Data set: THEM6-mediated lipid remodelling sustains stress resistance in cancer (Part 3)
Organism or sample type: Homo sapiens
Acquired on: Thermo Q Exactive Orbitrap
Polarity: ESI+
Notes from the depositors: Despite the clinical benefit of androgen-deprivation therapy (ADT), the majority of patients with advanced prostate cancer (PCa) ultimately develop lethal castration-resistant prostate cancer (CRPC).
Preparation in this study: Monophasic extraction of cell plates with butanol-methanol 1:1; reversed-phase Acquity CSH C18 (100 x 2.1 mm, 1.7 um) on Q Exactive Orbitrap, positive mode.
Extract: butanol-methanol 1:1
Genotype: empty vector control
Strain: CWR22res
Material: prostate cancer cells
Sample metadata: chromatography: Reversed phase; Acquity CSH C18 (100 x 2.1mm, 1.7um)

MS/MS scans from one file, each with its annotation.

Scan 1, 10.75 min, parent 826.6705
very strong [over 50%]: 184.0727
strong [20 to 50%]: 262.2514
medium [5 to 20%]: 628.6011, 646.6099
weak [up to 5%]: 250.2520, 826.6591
ether phosphatidylcholine; PC O-40:3; C48H92NO7P; [M+H]+.
Peaks:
- 184.0727 = C5H15NO4P+
- 250.2520 = C17H32N+
- 262.2514 = C18H32N+
- 628.6011 = C42H78NO2+
- 646.6099 = C42H80NO3+
- 826.6591 = precursor

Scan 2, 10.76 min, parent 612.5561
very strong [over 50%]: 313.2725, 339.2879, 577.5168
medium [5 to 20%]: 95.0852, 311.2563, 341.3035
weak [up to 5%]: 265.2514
Head-group and chain ions give diacylglycerol: DG 16:0_18:1, C37H70O5, [M+NH4]+.
Peaks:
- 95.0852 = C7H11+
- 265.2514 = C18H33O+
- 311.2563 = C19H35O3+
- 313.2725 = C19H37O3+
- 339.2879 = C21H39O3+
- 341.3035 = C21H41O3+
- 577.5168 = C37H69O4+ (H2O + NH3 lost)

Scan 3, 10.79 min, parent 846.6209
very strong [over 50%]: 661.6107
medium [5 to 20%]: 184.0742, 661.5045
[M+H]+ of PS 40:1, C46H88NO10P (rule-based lipid annotation).
Peaks:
- 661.6107 = C43H81O4+

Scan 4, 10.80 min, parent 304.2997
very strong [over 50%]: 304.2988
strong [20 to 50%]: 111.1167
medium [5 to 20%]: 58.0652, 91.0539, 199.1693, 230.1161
Ion formula C21H38N+; adduct and structure open. (p = 0.99).
Peaks:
- 58.0652 = C3H8N+
- 91.0539 = C7H7+
- 111.1167 = C8H15+
- 304.2988 = precursor

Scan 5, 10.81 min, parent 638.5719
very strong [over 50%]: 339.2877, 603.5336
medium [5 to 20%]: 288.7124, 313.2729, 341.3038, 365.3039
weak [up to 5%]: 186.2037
diacylglycerol; DG 18:1_18:1; C39H72O5; [M+NH4]+.
Peaks:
- 313.2729 = C19H37O3+
- 339.2877 = C21H39O3+
- 341.3038 = C21H41O3+
- 365.3039 = C23H41O3+
- 603.5336 = C39H71O4+ (H2O + NH3 lost)

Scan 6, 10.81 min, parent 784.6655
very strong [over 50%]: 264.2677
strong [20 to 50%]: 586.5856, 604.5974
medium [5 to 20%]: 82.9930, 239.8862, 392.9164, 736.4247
Level 3: HexCer 18:1;O2/22:0 | C46H89NO8 | [M+H]+.
Peaks:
- 264.2677 = C18H34N+

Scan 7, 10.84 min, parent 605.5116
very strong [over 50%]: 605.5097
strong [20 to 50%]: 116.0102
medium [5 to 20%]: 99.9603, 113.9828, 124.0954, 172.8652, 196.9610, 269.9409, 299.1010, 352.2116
No annotation.

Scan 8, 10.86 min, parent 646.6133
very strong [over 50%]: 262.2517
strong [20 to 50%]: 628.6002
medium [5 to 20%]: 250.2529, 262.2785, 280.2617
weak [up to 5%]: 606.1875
Likely formula C42H79NO3 ([M+H]+, ion C42H80NO3+). Likely class: Fatty Acyls. (p = 0.96).
Peaks:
- 250.2529 = C17H32N+
- 262.2517 = C18H32N+
- 280.2617 = C18H34NO+
- 628.6002 = C42H78NO2+ (H2O lost)

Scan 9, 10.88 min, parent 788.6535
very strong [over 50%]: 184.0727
ether phosphatidylcholine; PC O-37:1; C45H90NO7P; [M+H]+.
Peaks:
- 184.0727 = C5H15NO4P+

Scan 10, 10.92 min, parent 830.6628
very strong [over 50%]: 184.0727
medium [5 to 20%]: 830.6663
Fragments are those of a phosphatidylcholine. Mass fits PC 39:1, C47H92NO8P, as [M+H]+. Only the total of carbons and double bonds is known.
Peaks:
- 184.0727 = C5H15NO4P+
- 830.6663 = precursor

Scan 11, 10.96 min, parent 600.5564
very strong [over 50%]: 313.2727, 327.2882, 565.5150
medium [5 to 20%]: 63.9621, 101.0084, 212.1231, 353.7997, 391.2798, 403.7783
DG 16:0_17:0, C36H70O5, [M+NH4]+; diacylglycerol by its class-specific fragments.
Peaks:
- 313.2727 = C19H37O3+
- 327.2882 = C20H39O3+
- 565.5150 = C36H69O4+ (H2O + NH3 lost)

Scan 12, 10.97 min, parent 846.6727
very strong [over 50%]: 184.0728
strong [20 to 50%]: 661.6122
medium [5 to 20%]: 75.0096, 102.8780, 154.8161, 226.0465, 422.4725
No confident match or formula.

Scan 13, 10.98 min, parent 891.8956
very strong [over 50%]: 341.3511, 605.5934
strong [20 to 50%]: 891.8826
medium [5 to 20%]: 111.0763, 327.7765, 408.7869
No confident match or formula.

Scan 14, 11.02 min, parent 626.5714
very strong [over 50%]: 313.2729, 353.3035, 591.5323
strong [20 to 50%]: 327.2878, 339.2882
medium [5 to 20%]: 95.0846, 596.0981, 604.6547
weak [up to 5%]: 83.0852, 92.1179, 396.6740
[M+NH4]+ of DG 35:1, C38H72O5 (rule-based lipid annotation). Sum composition; the individual chains are not resolved.
Peaks:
- 83.0852 = C6H11+
- 95.0846 = C7H11+
- 313.2729 = C19H37O3+
- 327.2878 = C20H39O3+
- 339.2882 = C21H39O3+
- 353.3035 = C22H41O3+
- 591.5323 = C38H71O4+ (H2O + NH3 lost)

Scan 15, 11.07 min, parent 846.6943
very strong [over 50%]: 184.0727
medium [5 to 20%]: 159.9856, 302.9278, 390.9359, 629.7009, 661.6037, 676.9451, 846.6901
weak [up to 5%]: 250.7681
phosphatidylcholine; PC 40:0; C48H96NO8P; [M+H]+. Sum composition; the individual chains are not resolved.
Peaks:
- 184.0727 = C5H15NO4P+
- 846.6901 = precursor

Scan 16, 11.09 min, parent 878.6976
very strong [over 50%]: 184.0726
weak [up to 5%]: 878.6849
ether phosphatidylcholine; PC O-44:5; C52H96NO7P; [M+H]+.
Peaks:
- 184.0726 = C5H15NO4P+

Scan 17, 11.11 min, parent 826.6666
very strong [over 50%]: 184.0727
Lipid: PC O-40:3 (C48H92NO7P, [M+H]+).
Peaks:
- 184.0727 = C5H15NO4P+

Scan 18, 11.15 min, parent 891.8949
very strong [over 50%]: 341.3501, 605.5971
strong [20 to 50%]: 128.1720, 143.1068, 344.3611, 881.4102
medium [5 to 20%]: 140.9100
Not annotated.

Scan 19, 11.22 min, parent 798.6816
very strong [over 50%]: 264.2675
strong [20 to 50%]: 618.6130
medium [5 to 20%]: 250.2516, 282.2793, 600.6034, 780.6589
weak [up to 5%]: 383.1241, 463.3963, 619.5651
hexosylceramide; HexCer 18:1;O2/23:0; C47H91NO8; [M+H]+. Double-bond positions are not determined.
Peaks:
- 250.2516 = C17H32N+
- 264.2675 = C18H34N+
- 282.2793 = C18H36NO+
- 463.3963 = C26H55O6+
- 600.6034 = C41H78NO+
- 619.5651 = C40H75O4+

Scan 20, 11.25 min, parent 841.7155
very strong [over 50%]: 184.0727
SM 44:2;O2, C49H97N2O6P, [M+H]+; sphingomyelin by its class-specific fragments. Sum composition; the individual chains are not resolved.
Peaks:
- 184.0727 = C5H15NO4P+
